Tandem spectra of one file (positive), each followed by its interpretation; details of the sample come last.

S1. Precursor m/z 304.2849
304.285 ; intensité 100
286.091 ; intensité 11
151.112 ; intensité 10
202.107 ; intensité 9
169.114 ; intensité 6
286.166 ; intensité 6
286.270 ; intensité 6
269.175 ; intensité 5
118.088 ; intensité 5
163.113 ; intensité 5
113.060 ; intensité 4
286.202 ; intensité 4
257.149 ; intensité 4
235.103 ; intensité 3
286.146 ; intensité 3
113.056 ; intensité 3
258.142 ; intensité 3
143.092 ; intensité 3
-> No confident match or formula. Observed at 16.7 min.

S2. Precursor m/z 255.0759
237.066 ; intensité 100 (C14H9N2O2+ loss of H2O)
255.077 ; intensité 46 (precursor)
209.070 ; intensité 36 (C13H9N2O+ loss of CH2O2)
227.082 ; intensité 5 (C13H11N2O2+ loss of CO)
181.074 ; intensité 2
-> Likely formula C14H10N2O3 ([M+H]+, ion C14H11N2O3+). Confidence 0.97. Observed at 16.8 min.
Chance of each structure for C14H10N2O3 [M+H]+: 6-(hydroxymethyl)phenazine-1-carboxylic acid, O=C(O)c1cccc2nc3c(CO)cccc3nc12 0.23 | not listed 0.77

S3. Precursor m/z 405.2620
351.234 ; intensité 100 (C24H31O2+ loss of 3 H2O)
369.243 ; intensité 84 (C24H33O3+ loss of 2 H2O)
323.236 ; intensité 48 (C23H31O+ loss of CH6O4)
387.255 ; intensité 42 (C24H35O4+ loss of H2O)
305.229 ; intensité 23 (C23H29+ loss of CH8O5)
333.217 ; intensité 12
341.245 ; intensité 8 (C23H33O2+ loss of CH2O2 + H2O)
309.179 ; intensité 7
387.210 ; intensité 6
387.287 ; intensité 5
209.133 ; intensité 5
323.020 ; intensité 5
197.136 ; intensité 4
284.684 ; intensité 4
223.142 ; intensité 4
167.102 ; intensité 3
241.128 ; intensité 3
257.159 ; intensité 3
-> [M+H]+ of C24H36O5. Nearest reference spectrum 3a-7,12-diketo-cholanic-acid, C12C(=O)CC3CC(O)CCC3(C)C1CC(=O)C1(C)C(C(C)CCC(=O)O)CCC21; the fit is partial, so an isomer is as likely. Belongs to Lipids and lipid-like molecules / Steroids and steroid derivatives. Observed at 16.7 min.

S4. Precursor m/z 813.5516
353.249 ; intensité 100 (C24H33O2+)
371.258 ; intensité 39 (C24H35O3+)
389.269 ; intensité 31 (C24H37O4+)
335.237 ; intensité 25 (C24H31O+)
271.169 ; intensité 11 (C18H23O2+)
317.226 ; intensité 7 (C24H29+)
245.153 ; intensité 5 (C16H21O2+)
253.158 ; intensité 4
407.279 ; intensité 4
-> Composition C48H77O10+; not identified further. Class: Steroids and steroid derivatives. Confidence 1.00. Observed at 17.1 min.

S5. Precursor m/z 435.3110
353.247 ; intensité 100 (C24H33O2+ loss of C2H10O3)
371.256 ; intensité 51 (C24H35O3+ loss of C2H8O2)
335.236 ; intensité 21 (C24H31O+ loss of C2H12O4)
271.165 ; intensité 12
389.268 ; intensité 9 (C24H37O4+ loss of C2H6O)
427.188 ; intensité 7
245.150 ; intensité 6
317.224 ; intensité 5 (C24H29+ loss of C2H14O5)
271.181 ; intensité 4
426.171 ; intensité 4
253.159 ; intensité 3
209.134 ; intensité 3
311.197 ; intensité 3
425.188 ; intensité 3
227.136 ; intensité 3
227.152 ; intensité 2
297.198 ; intensité 2
389.286 ; intensité 2
-> Likely formula C26H42O5 ([M+H]+, ion C26H43O5+). Class: Steroids and steroid derivatives. Confidence 0.92. Observed at 17.1 min.
Chance of each structure for C26H42O5 [M+H]+: CCOC(=O)CCC(C)C1CCC2C3C(O)CC4CC(O)CCC4(C)C3CC(=O)C12C (in silico) 0.19 | not listed 0.81

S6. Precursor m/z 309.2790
291.269 ; intensité 100 (C20H35O+ loss of H2O)
309.278 ; intensité 75 (precursor)
273.257 ; intensité 41 (C20H33+ loss of 2 H2O)
163.146 ; intensité 19
177.166 ; intensité 18
137.132 ; intensité 17 (C10H17+ loss of C10H20O2)
149.134 ; intensité 15 (C11H17+ loss of C9H20O2)
123.115 ; intensité 14
165.127 ; intensité 13 (C11H17O+ loss of C9H20O)
291.199 ; intensité 13
217.198 ; intensité 11
95.085 ; intensité 11 (C7H11+)
153.127 ; intensité 10 (C10H17O+ loss of C10H20O)
161.131 ; intensité 10
81.071 ; intensité 10 (C6H9+)
109.099 ; intensité 9
147.119 ; intensité 9
135.116 ; intensité 8 (C10H15+ loss of C10H22O2)
-> Likely formula C20H36O2 ([M+H]+, ion C20H37O2+). Confidence 0.94. Observed at 16.9 min.

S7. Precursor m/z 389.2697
353.248 ; intensité 100 (C24H33O2+ loss of 2 H2O)
335.238 ; intensité 58 (C24H31O+ loss of 3 H2O)
371.260 ; intensité 49 (C24H35O3+ loss of H2O)
389.270 ; intensité 33 (precursor)
271.171 ; intensité 15 (C18H23O2+ loss of C6H14O2)
317.227 ; intensité 14 (C24H29+ loss of H8O4)
245.155 ; intensité 10 (C16H21O2+ loss of C8H16O2)
253.159 ; intensité 6
297.185 ; intensité 4
235.147 ; intensité 4
311.199 ; intensité 4
307.241 ; intensité 4
227.143 ; intensité 3
325.253 ; intensité 3
285.184 ; intensité 2
-> Composition C24H37O4+; not identified further. Class: Steroids and steroid derivatives. Confidence 1.00. Observed at 17.1 min.

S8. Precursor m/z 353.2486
353.248 ; intensité 100 (precursor)
335.238 ; intensité 35 (C24H31O+ loss of H2O)
271.171 ; intensité 33 (C18H23O2+ loss of C6H10)
317.227 ; intensité 15 (C24H29+ loss of 2 H2O)
253.160 ; intensité 13 (C18H21O+ loss of C6H12O)
245.155 ; intensité 8 (C16H21O2+ loss of C8H12)
297.186 ; intensité 8 (C20H25O2+ loss of C4H8)
235.148 ; intensité 8 (C18H19+ loss of C6H14O2)
285.185 ; intensité 6 (C19H25O2+ loss of C5H8)
225.163 ; intensité 3 (C17H21+ loss of C7H12O2)
227.142 ; intensité 2 (C16H19O+ loss of C8H14O)
311.202 ; intensité 2 (C21H27O2+ loss of C3H6)
307.242 ; intensité 2 (C23H31+ loss of CH2O2)
209.134 ; intensité 2 (C16H17+ loss of C8H16O2)
243.137 ; intensité 2 (C16H19O2+ loss of C8H14)
259.172 ; intensité 1
249.162 ; intensité 1
267.174 ; intensité 1
-> Composition C24H33O2+; not identified further. Class: Steroids and steroid derivatives. May be an in-source fragment. Confidence 0.99. Co-elutes with S4, which gives this ion as a fragment: possibly formed in the source. Observed at 17.1 min.

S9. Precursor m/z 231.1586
213.148 ; intensité 100 (C12H21O3+ loss of H2O)
149.132 ; intensité 17 (C11H17+ loss of CH6O4)
167.143 ; intensité 15 (C11H19O+ loss of CH2O2 + H2O)
133.103 ; intensité 10
132.099 ; intensité 8
185.149 ; intensité 7
195.126 ; intensité 7
143.955 ; intensité 6
189.991 ; intensité 6
121.102 ; intensité 5 (C9H13+ loss of C3H10O4)
87.101 ; intensité 5
185.173 ; intensité 4
177.126 ; intensité 4
153.129 ; intensité 4
159.115 ; intensité 4
128.952 ; intensité 4
185.130 ; intensité 3
140.997 ; intensité 3
-> Composition C12H23O4+; not identified further. Another ion of the same compound would help confirm this. Confidence 0.95. Observed at 16.8 min.

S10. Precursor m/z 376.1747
147.064 ; intensité 100 (C6H11O4+)
359.152 ; intensité 99 (C20H23O6+ loss of NH3)
91.055 ; intensité 78 (C7H7+)
253.107 ; intensité 47 (C13H17O5+ loss of C7H9NO)
358.185 ; intensité 26
251.092 ; intensité 24 (C13H15O5+ loss of C7H11NO)
129.053 ; intensité 22 (C6H9O3+)
127.037 ; intensité 17
107.050 ; intensité 15 (C7H7O+)
267.083 ; intensité 15
105.032 ; intensité 15 (C7H5O+)
69.034 ; intensité 11 (C4H5O+)
249.077 ; intensité 9 (C13H13O5+ loss of C7H13NO)
323.026 ; intensité 7
323.261 ; intensité 7
99.044 ; intensité 6 (C5H7O2+)
295.218 ; intensité 6
81.036 ; intensité 6
-> Likely formula C20H22O6 ([M+NH4]+, ion C20H26NO6+). Confidence 0.99. Observed at 16.6 min.
Chance of each structure for C20H22O6 [M+NH4]+: OCC(O)C1OC(c2ccccc2)OC2COC(c3ccccc3)OC21 0.16 | OCC1OC(c2ccccc2)OC2COC(c3ccccc3)OC2C1O 0.06 | OCC1OC(c2ccccc2)OCC2OC(c3ccccc3)OC2C1O 0.05 | OC1COC(c2ccccc2)OCC2OC(c3ccccc3)OC2C1O 0.05 | OCC1OC(c2ccccc2)OC2C(CO)OC(c3ccccc3)OC12 0.04 | not listed 0.64

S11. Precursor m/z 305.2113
287.201 ; intensité 100 (C19H27O2+ loss of H2O)
305.209 ; intensité 83 (precursor)
269.191 ; intensité 19 (C19H25O+ loss of 2 H2O)
147.117 ; intensité 5 (C11H15+ loss of C8H14O3)
251.180 ; intensité 5 (C19H23+ loss of 3 H2O)
259.142 ; intensité 3
189.126 ; intensité 3
211.149 ; intensité 2
288.253 ; intensité 2
-> Likely formula C19H28O3 ([M+H]+, ion C19H29O3+). Confidence 0.90. Observed at 17.3 min.

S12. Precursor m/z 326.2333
326.236 ; intensité 100 (precursor)
308.224 ; intensité 69 (C18H30NO3+ loss of H2O)
132.103 ; intensité 29 (C6H14NO2+ loss of C12H18O2)
308.119 ; intensité 21
202.106 ; intensité 17 (C9H16NO4+ loss of C9H16)
279.114 ; intensité 17
308.198 ; intensité 17
308.171 ; intensité 16
262.184 ; intensité 15
309.201 ; intensité 15
279.134 ; intensité 13
262.217 ; intensité 13 (C17H28NO+ loss of CH2O2 + H2O)
86.099 ; intensité 12
135.118 ; intensité 9 (C10H15+ loss of C8H17NO4)
123.123 ; intensité 9
290.202 ; intensité 8
290.179 ; intensité 7
290.222 ; intensité 7
-> Composition C18H32NO4+; not identified further. Confidence 0.91. Observed at 16.9 min.
Chance of each structure for C18H31NO4 [M+H]+: N-<9,10-dihydrojasmonoyl>-(S)-isoleucine, CCCCCC1C(=O)CCC1CC(=O)NC(C(=O)O)C(C)CC 0.21 | N-[[3-Hydroxy-2-(2-pentenyl)cyclopentyl]acetyl]isoleucine, CCC=CCC1C(O)CCC1CC(=O)NC(C(=O)O)C(C)CC 0.09 | not listed 0.70

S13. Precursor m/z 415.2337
415.233 ; intensité 100 (precursor)
312.171 ; intensité 50 (C18H22N3O2+ loss of C4H9NO2)
302.143 ; intensité 15
330.182 ; intensité 14 (C18H24N3O3+ loss of C4H7NO)
358.216 ; intensité 13 (C20H28N3O3+ loss of C2H3NO)
397.218 ; intensité 10
256.191 ; intensité 8
199.143 ; intensité 7 (C10H19N2O2+)
171.146 ; intensité 6
284.170 ; intensité 6
189.101 ; intensité 5 (C11H13N2O+)
199.160 ; intensité 4
217.109 ; intensité 4
369.114 ; intensité 3
238.167 ; intensité 3
397.319 ; intensité 3
239.150 ; intensité 3
285.286 ; intensité 3
-> Tentative: Tentoxin (C22H30N4O4, [M+H]+), CC(C)CC1NC(=O)C(C)N(C)C(=O)CNC(=O)C(=Cc2ccccc2)N(C)C1=O, or a close isomer. Class: Organic acids and derivatives / Carboxylic acids and derivatives. Observed at 16.8 min.

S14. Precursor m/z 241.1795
163.148 ; intensité 100 (C12H19+ loss of C2H6O3)
181.159 ; intensité 71 (C12H21O+ loss of C2H4O2)
223.171 ; intensité 50 (C14H23O2+ loss of H2O)
241.179 ; intensité 42 (precursor)
223.129 ; intensité 26
199.072 ; intensité 21
205.161 ; intensité 18 (C14H21O+ loss of 2 H2O)
153.095 ; intensité 17
187.147 ; intensité 14 (C14H19+ loss of 3 H2O)
153.127 ; intensité 13 (C10H17O+ loss of C4H8O2)
93.070 ; intensité 12 (C7H9+ loss of C7H16O3)
173.098 ; intensité 11
139.073 ; intensité 11
205.196 ; intensité 11
158.974 ; intensité 10
195.150 ; intensité 10
81.071 ; intensité 10 (C6H9+ loss of C8H16O3)
135.119 ; intensité 8
-> Composition C14H25O3+; not identified further. Confidence 0.94. Observed at 16.8 min.

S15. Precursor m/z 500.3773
175.134 ; intensité 100 (C9H19O3+)
117.091 ; intensité 82 (C6H13O2+)
233.171 ; intensité 59
483.358 ; intensité 53 (C24H51O9+ loss of NH3)
59.052 ; intensité 33
291.219 ; intensité 32
500.382 ; intensité 25 (precursor)
130.082 ; intensité 23
483.348 ; intensité 20
309.224 ; intensité 13
57.037 ; intensité 12
115.073 ; intensité 10
482.241 ; intensité 10
482.292 ; intensité 10
349.253 ; intensité 8
251.186 ; intensité 7 (C12H27O5+)
483.328 ; intensité 6
233.199 ; intensité 4
-> Composition C24H54NO9+; not identified further. Another ion of the same compound would help confirm this. Confidence 0.93. Observed at 17.0 min.

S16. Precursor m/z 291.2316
255.209 ; intensité 100 (C19H27+ loss of 2 H2O)
273.223 ; intensité 98 (C19H29O+ loss of H2O)
291.228 ; intensité 15
201.163 ; intensité 10 (C15H21+ loss of C4H10O2)
273.188 ; intensité 9
217.202 ; intensité 9
273.258 ; intensité 8
161.130 ; intensité 7
167.092 ; intensité 6
213.164 ; intensité 6 (C16H21+ loss of C3H10O2)
223.142 ; intensité 5
175.150 ; intensité 5 (C13H19+ loss of C6H12O2)
81.073 ; intensité 5
135.115 ; intensité 5
147.117 ; intensité 4 (C11H15+ loss of C8H16O2)
159.118 ; intensité 4 (C12H15+ loss of C7H16O2)
145.101 ; intensité 4
191.147 ; intensité 4
-> Likely formula C19H30O2 ([M+H]+, ion C19H31O2+). Confidence 0.93. Observed at 16.7 min.
Chance of each structure for C19H30O2 [M+H]+: CC12CCC(=O)C1CCC1C2CCC2(C)C(O)CCC12C 0.04 | Androsterone, CC12CCC3C(CCC4CC(O)CCC43C)C1CCC2=O 0.03 | 3-Hydroxyandrostan-16-one, CC12CCC3C(CCC4CC(O)CCC43C)C1CC(=O)C2 0.03 | not listed 0.90

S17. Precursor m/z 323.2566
305.249 ; intensité 100 (C20H33O2+ loss of H2O)
293.247 ; intensité 31 (C19H33O2+ loss of CH2O)
323.261 ; intensité 23 (precursor)
275.239 ; intensité 21 (C19H31O+ loss of CH4O2)
209.155 ; intensité 12 (C13H21O2+ loss of C7H14O)
164.106 ; intensité 10
195.140 ; intensité 9
287.242 ; intensité 9
123.115 ; intensité 9
149.135 ; intensité 7
223.174 ; intensité 7
257.224 ; intensité 6 (C19H29+ loss of CH6O3)
249.184 ; intensité 6 (C16H25O2+ loss of C4H10O)
305.180 ; intensité 6
259.164 ; intensité 6
277.201 ; intensité 5
157.121 ; intensité 5 (C9H17O2+ loss of C11H18O)
163.147 ; intensité 5 (C12H19+ loss of C8H16O3)
-> Composition C20H35O3+; not identified further. Confidence 0.90. Observed at 16.6 min.

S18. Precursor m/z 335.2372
335.234 ; intensité 100 (precursor)
317.224 ; intensité 37 (C24H29+ loss of H2O)
209.132 ; intensité 18 (C16H17+ loss of C8H14O)
227.142 ; intensité 17 (C16H19O+ loss of C8H12)
273.183 ; intensité 8
253.156 ; intensité 7
291.208 ; intensité 4 (C22H27+ loss of C2H4O)
279.179 ; intensité 3
263.180 ; intensité 3 (C20H23+ loss of C4H8O)
235.141 ; intensité 2
293.190 ; intensité 2 (C21H25O+ loss of C3H6)
225.170 ; intensité 2
281.195 ; intensité 2
317.190 ; intensité 1
241.158 ; intensité 1
211.145 ; intensité 1
267.177 ; intensité 1
225.129 ; intensité 1
-> Best ion formula, uncertain: C24H31O+. May be an in-source fragment. Confidence 0.70. Observed at 17.1 min.

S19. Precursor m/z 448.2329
119.085 ; intensité 100 (C9H11+)
135.079 ; intensité 73 (C9H11O+)
431.209 ; intensité 57 (C24H31O7+ loss of NH3)
151.074 ; intensité 48 (C9H11O2+)
279.132 ; intensité 34
344.021 ; intensité 32
297.136 ; intensité 26
147.060 ; intensité 26
412.289 ; intensité 24
344.000 ; intensité 22
430.308 ; intensité 21
430.241 ; intensité 17
343.016 ; intensité 16
129.057 ; intensité 15
216.129 ; intensité 15
430.143 ; intensité 13
432.095 ; intensité 11
395.231 ; intensité 11
-> Composition C24H34NO7+; not identified further. Confidence 0.93. Observed at 16.9 min.

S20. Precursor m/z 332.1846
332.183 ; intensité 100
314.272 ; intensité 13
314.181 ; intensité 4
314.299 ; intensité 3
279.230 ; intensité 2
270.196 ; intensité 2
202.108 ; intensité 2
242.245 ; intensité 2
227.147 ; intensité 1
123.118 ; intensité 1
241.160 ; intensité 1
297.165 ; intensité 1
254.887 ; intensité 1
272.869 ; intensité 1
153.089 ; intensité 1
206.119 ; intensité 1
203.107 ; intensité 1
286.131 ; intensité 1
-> Unknown. Observed at 16.9 min.

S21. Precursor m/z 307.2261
289.217 ; intensité 100 (C19H29O2+ loss of H2O)
271.206 ; intensité 25 (C19H27O+ loss of 2 H2O)
307.225 ; intensité 10 (precursor)
253.196 ; intensité 9 (C19H25+ loss of 3 H2O)
149.131 ; intensité 9 (C11H17+ loss of C8H14O3)
-> Likely formula C19H30O3 ([M+H]+, ion C19H31O3+). Confidence 0.99. Observed at 17.2 min.

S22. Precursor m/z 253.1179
207.112 ; intensité 100 (C11H15N2O2+ loss of CH2O2)
253.119 ; intensité 52 (precursor)
139.048 ; intensité 15
235.144 ; intensité 11
235.109 ; intensité 4
197.119 ; intensité 2
235.184 ; intensité 2
-> Likely formula C12H16N2O4 ([M+H]+, ion C12H17N2O4+). Class: Carboxylic acids and derivatives. Confidence 0.92. Observed at 17.2 min.
Chance of each structure for C12H16N2O4 [M+H]+: CC(C)CC(NC(=O)c1ncccc1O)C(=O)O (in silico) 0.09 | CC(C)CC(NC(=O)c1cccc(=O)[nH]1)C(=O)O 0.05 | not listed 0.86

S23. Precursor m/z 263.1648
263.164 ; intensité 100 (precursor)
139.040 ; intensité 23 (C7H7O3+ loss of C9H16)
217.160 ; intensité 16 (C15H21O+ loss of CH2O2)
245.104 ; intensité 16
245.156 ; intensité 10 (C16H21O2+ loss of H2O)
189.169 ; intensité 5
227.143 ; intensité 5 (C16H19O+ loss of 2 H2O)
245.183 ; intensité 4
235.176 ; intensité 4
205.120 ; intensité 4
171.123 ; intensité 4
213.099 ; intensité 3
136.049 ; intensité 3
131.089 ; intensité 3
203.106 ; intensité 3 (C13H15O2+ loss of C3H8O)
157.099 ; intensité 3
143.083 ; intensité 3
222.161 ; intensité 3
-> Composition C16H23O3+; not identified further. Confidence 0.98. Observed at 16.7 min.

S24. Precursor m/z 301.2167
301.216 ; intensité 100 (precursor)
283.205 ; intensité 25 (C20H27O+ loss of H2O)
191.106 ; intensité 24 (C12H15O2+ loss of C8H14)
205.122 ; intensité 21 (C13H17O2+ loss of C7H12)
286.059 ; intensité 16
271.206 ; intensité 13 (C19H27O+ loss of CH2O)
265.173 ; intensité 9
195.131 ; intensité 8
142.066 ; intensité 8
175.113 ; intensité 8 (C12H15O+ loss of C8H14O)
165.090 ; intensité 7 (C10H13O2+ loss of C10H16)
173.095 ; intensité 7 (C12H13O+ loss of C8H16O)
213.155 ; intensité 6
170.056 ; intensité 6
217.119 ; intensité 5
283.241 ; intensité 5
163.080 ; intensité 4
219.128 ; intensité 4
-> Composition C20H29O2+; not identified further. Confidence 0.91. Observed at 17.1 min.
Chance of each structure for C20H28O2 [M+H]+: 7-oxodehydroabietinol, CC(C)c1ccc2c(c1)C(=O)CC1C(C)(CO)CCCC21C 0.07 | CC(C)C1=C2CCC3C(C)(C)CCCC3(C)C2=CC(=O)C1=O 0.05 | not listed 0.88

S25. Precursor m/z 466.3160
412.285 ; intensité 100 (C26H38NO3+ loss of 3 H2O)
337.253 ; intensité 34 (C24H33O+ loss of C2H11NO5)
430.295 ; intensité 20 (C26H40NO4+ loss of 2 H2O)
319.242 ; intensité 12 (C24H31+ loss of C2H13NO6)
448.307 ; intensité 3
227.143 ; intensité 3 (C16H19O+)
209.131 ; intensité 3 (C16H17+)
-> [M+H]+ of glycocholic acid (C26H43NO6); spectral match. CC(CCC(=O)NCC(=O)O)C1CCC2C3C(O)CC4CC(O)CCC4(C)C3CC(O)C12C. Belongs to Steroids and steroid derivatives. Observed at 16.6 min.

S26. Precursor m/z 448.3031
412.285 ; intensité 100 (C26H38NO3+ loss of 2 H2O)
337.253 ; intensité 45 (C24H33O+ loss of C2H9NO4)
430.293 ; intensité 23 (C26H40NO4+ loss of H2O)
136.061 ; intensité 21 (C4H10NO4+)
319.240 ; intensité 16 (C24H31+ loss of C2H11NO5)
209.132 ; intensité 5 (C16H17+)
227.145 ; intensité 4
158.081 ; intensité 4
355.279 ; intensité 3
241.159 ; intensité 3
295.238 ; intensité 3
255.174 ; intensité 3
241.192 ; intensité 3
224.119 ; intensité 3
295.213 ; intensité 2
394.273 ; intensité 2
213.166 ; intensité 2
199.153 ; intensité 2
-> Composition C26H42NO5+; not identified further. Confidence 0.98. Observed at 16.7 min.

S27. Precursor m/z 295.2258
277.215 ; intensité 100 (C18H29O2+ loss of H2O)
295.223 ; intensité 39
259.212 ; intensité 18
249.066 ; intensité 8
221.141 ; intensité 8
175.154 ; intensité 6
277.066 ; intensité 6
277.125 ; intensité 6
167.105 ; intensité 5
207.139 ; intensité 4 (C13H19O2+ loss of C5H12O)
149.099 ; intensité 4
202.107 ; intensité 4
161.135 ; intensité 4
145.103 ; intensité 4
221.156 ; intensité 3
177.161 ; intensité 3
173.132 ; intensité 3
161.103 ; intensité 2
-> Likely formula C18H30O3 ([M+H]+, ion C18H31O3+). Confidence 0.93. Observed at 17.0 min.

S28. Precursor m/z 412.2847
412.284 ; intensité 100 (precursor)
337.252 ; intensité 47 (C24H33O+ loss of C2H5NO2)
319.239 ; intensité 20 (C24H31+ loss of C2H7NO3)
209.132 ; intensité 5 (C16H17+)
227.143 ; intensité 5 (C16H19O+ loss of C10H19NO2)
213.161 ; intensité 4
295.240 ; intensité 3 (C22H31+ loss of C4H7NO3)
227.178 ; intensité 3 (C17H23+ loss of C9H15NO3)
241.192 ; intensité 2
158.080 ; intensité 2 (C7H12NO3+)
293.219 ; intensité 2
211.149 ; intensité 2 (C16H19+)
225.162 ; intensité 2
243.173 ; intensité 2 (C17H23O+ loss of C9H15NO2)
199.146 ; intensité 2
318.204 ; intensité 2
255.182 ; intensité 2
223.148 ; intensité 2
-> Composition C26H38NO3+; not identified further. Class: Steroids and steroid derivatives. May be an in-source fragment. Confidence 1.00. Observed at 16.6 min.

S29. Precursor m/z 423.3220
405.308 ; intensité 100 (C24H41N2O3+ loss of H2O)
275.202 ; intensité 17 (C18H27O2+ loss of C6H16N2O2)
131.118 ; intensité 6 (C6H15N2O+)
364.284 ; intensité 5 (C22H38NO3+ loss of C2H5NO)
381.308 ; intensité 5 (C22H41N2O3+ loss of C2H2O)
114.092 ; intensité 5 (C6H12NO+)
346.286 ; intensité 4
346.275 ; intensité 4
387.298 ; intensité 4
293.185 ; intensité 3
229.188 ; intensité 3
307.097 ; intensité 3
387.227 ; intensité 3
257.183 ; intensité 3
317.212 ; intensité 2
209.157 ; intensité 2
387.321 ; intensité 2
197.161 ; intensité 2
-> Formula only (level 4): C24H42N2O4, [M+H]+. Observed at 16.9 min.

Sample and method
Sample origin: Aspergillus sydowii
MS platform: TripleTOF 5600
Treatment: 1 M NaCl (optimal)
Material: culture supernatant
Strain: EXF-12860
Method: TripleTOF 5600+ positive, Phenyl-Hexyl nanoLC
Time: 4 days
Data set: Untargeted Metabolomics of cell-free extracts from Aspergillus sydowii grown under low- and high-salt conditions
